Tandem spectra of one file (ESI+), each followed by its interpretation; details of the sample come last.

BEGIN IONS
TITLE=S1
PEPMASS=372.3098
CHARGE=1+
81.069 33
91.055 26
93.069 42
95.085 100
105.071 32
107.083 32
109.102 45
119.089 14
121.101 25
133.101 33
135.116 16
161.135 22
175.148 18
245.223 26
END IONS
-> [M+NH4]+ of MG 18:2, C21H38O4; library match, given at the level the spectrum supports. tR 7.8 min.
Fragment ions: 81.069: C6H9+ | 91.055: C7H7+ | 93.069: C7H9+ | 95.085: C7H11+ | 109.102: C8H13+ | 121.101: C9H13+ | 133.101: C10H13+ | 135.116: C10H15+ | 175.148: C13H19+

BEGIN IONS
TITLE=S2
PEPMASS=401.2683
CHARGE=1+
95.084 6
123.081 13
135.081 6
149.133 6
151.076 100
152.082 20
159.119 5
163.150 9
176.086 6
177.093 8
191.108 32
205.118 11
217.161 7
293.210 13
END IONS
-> Ion C25H37O4+, likely [M+H]+ of C25H36O4; structure open. (p = 0.91). tR 6.0 min.
Fragment ions: 123.081: C8H11O+ | 135.081: C9H11O+ | 149.133: C11H17+ | 151.076: C9H11O2+ | 152.082: C9H12O2+• | 191.108: C12H15O2+ | 293.210: C18H29O3+
Possible structures for C25H36O4 [M+H]+ (probability): 11'-carboxy-gamma-tocotrienol, CC(=CCCC1(C)CCc2cc(O)c(C)c(C)c2O1)CCC=C(C)CCC(=O)O (0.45) | COc1cc(C)c2c(c1)CCC(C)(CCC=C(C)CCC=C(C)CCC(=O)O)O2 (in silico) (0.04) | none of these (0.51)

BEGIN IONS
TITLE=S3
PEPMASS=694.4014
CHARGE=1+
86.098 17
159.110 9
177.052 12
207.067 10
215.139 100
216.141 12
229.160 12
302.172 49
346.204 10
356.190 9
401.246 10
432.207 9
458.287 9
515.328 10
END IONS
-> Formula C39H48FN9O2 ([M+H]+), rings plus double bonds: 20. No structure assigned. tR 5.0 min.
Fragment ions: 229.160: C13H22FO2+ | 458.287: C31H37FNO+

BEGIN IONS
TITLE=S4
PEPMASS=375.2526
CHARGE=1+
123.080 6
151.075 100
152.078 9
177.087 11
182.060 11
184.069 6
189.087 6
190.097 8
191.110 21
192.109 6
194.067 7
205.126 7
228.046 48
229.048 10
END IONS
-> Composition C23H35O4+; not identified further. (p = 0.92). tR 5.8 min.
Fragment ions: 123.080: C8H11O+ | 151.075: C9H11O2+

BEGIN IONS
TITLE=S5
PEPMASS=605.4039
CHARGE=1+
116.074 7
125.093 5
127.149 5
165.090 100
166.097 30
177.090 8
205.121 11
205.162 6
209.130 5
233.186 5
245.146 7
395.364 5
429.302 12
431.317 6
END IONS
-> Composition C35H57O8+; not identified further. Likely class: Prenol lipids. (p = 0.95). tR 6.2 min.
Fragment ions: 127.149: C9H19+ | 165.090: C10H13O2+ | 177.090: C11H13O2+ | 205.121: C13H17O2+ | 395.364: C29H47+ | 429.302: C27H41O4+ | 431.317: C27H43O4+

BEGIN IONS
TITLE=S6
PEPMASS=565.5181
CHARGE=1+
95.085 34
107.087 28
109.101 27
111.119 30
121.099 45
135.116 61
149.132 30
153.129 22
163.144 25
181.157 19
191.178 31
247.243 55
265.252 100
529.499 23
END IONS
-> Composition C36H69O4+; not identified further. Likely class: Fatty Acyls. (p = 1.00). tR 8.8 min.
Fragment ions: 95.085: C7H11+ | 109.101: C8H13+ | 135.116: C10H15+ | 149.132: C11H17+ | 247.243: C18H31+ | 265.252: C18H33O+ | 529.499: C36H65O2+ (loss of 2 H2O)

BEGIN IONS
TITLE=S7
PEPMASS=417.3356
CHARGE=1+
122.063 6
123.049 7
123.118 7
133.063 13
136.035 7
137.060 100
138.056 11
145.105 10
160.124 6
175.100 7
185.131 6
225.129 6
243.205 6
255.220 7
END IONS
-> Composition C27H45O3+; not identified further. (p = 0.90). tR 6.3 min.
Fragment ions: 137.060: C8H9O2+ | 185.131: C14H17+ | 225.129: C16H17O+

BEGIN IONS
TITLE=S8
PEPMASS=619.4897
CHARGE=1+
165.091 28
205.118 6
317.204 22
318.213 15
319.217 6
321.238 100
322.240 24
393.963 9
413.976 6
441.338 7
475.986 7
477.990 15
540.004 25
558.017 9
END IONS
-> Composition C36H68NaO6+; not identified further. (p = 0.93). tR 6.9 min.
Fragment ions: 165.091: C10H13O2+ | 205.118: C11H18NaO2+ | 321.238: C18H34NaO3+

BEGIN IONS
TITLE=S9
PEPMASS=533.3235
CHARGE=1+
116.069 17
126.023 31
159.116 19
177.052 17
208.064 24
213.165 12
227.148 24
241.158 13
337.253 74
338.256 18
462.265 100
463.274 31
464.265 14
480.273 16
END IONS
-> [M+NH4]+ of C26H45NO7S: Taurocholic acid, CC(CCC(=O)NCCS(=O)(=O)O)C1CCC2C3C(O)CC4CC(O)CCC4(C)C3CC(O)C12C, or an isomer much like it. Likely class: Steroids and steroid derivatives. (p = 0.93). tR 4.6 min.
Fragment ions: 126.023: C2H8NO3S+ | 159.116: C12H15+ | 208.064: C7H14NO4S+ | 241.158: C17H21O+ | 462.265: C26H40NO4S+ (loss of H9NO3) | 463.274: C23H43O7S+ (loss of C3H6N2) | 464.265: C22H42NO7S+ (loss of C4H7N)
Possible structures for C26H45NO7S [M+NH4]+ (probability): Taurocholic acid, CC(CCC(=O)NCCS(=O)(=O)O)C1CCC2C3C(O)CC4CC(O)CCC4(C)C3CC(O)C12C (0.48) | CC(CCC(=O)NCCS(=O)(=O)O)C1CCC2C3(O)CCC4CC(O)CCC4(C)C3CC(O)C12C (0.10) | CC(CCC(=O)NCCS(=O)(=O)O)C1CCC2C3C(O)CC4CC(O)CCC4(C)C3(O)CCC12C (0.07) | taurohyocholic acid, CC(CCC(=O)NCCS(=O)(=O)O)C1CCC2C3C(O)C(O)C4CC(O)CCC4(C)C3CCC12C (0.06) | none of these (0.29)

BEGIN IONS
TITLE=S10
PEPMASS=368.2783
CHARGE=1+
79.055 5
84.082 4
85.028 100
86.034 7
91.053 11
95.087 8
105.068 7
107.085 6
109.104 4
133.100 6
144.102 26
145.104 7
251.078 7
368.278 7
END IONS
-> Composition C21H38NO4+; not identified further. Likely class: Fatty Acyls. (p = 1.00). tR 6.3 min.
Fragment ions: 79.055: C6H7+ | 84.082: C5H10N+ | 85.028: C4H5O2+ | 91.053: C7H7+ | 107.085: C8H11+ | 144.102: C7H14NO2+ | 368.278: C21H38NO4+ (precursor)

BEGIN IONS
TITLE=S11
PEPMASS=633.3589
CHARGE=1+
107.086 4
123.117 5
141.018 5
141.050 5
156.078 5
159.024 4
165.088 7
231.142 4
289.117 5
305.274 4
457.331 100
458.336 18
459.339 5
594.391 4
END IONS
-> Composition C33H54NaO10+; not identified further. (p = 0.92). tR 6.3 min.
Fragment ions: 107.086: C8H11+ | 123.117: C9H15+ | 141.018: C6H5O4+ | 165.088: C8H14NaO2+

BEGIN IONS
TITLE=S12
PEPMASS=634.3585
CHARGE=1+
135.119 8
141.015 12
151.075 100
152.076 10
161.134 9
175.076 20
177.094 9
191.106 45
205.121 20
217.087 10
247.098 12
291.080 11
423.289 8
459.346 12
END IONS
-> Ion C34H52NO10+, likely [M+NH4]+ of C34H48O10; structure open. (p = 0.94). tR 6.6 min.
Fragment ions: 151.075: C9H11O2+ | 175.076: C11H11O2+ | 191.106: C12H15O2+ | 205.121: C13H17O2+ | 217.087: C13H13O3+ | 247.098: C14H15O4+ | 423.289: C28H39O3+ | 459.346: C29H47O4+

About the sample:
Organism or sample type: Mus musculus
Mass spectrometer: maXis
Study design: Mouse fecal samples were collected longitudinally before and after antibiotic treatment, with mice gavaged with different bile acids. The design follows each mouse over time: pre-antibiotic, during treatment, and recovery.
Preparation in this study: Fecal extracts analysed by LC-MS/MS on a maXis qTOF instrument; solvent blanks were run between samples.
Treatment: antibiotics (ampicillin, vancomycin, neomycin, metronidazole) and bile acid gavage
Material: feces
Time: 24 hours
Method: maXis qTOF, LC-MS/MS
Data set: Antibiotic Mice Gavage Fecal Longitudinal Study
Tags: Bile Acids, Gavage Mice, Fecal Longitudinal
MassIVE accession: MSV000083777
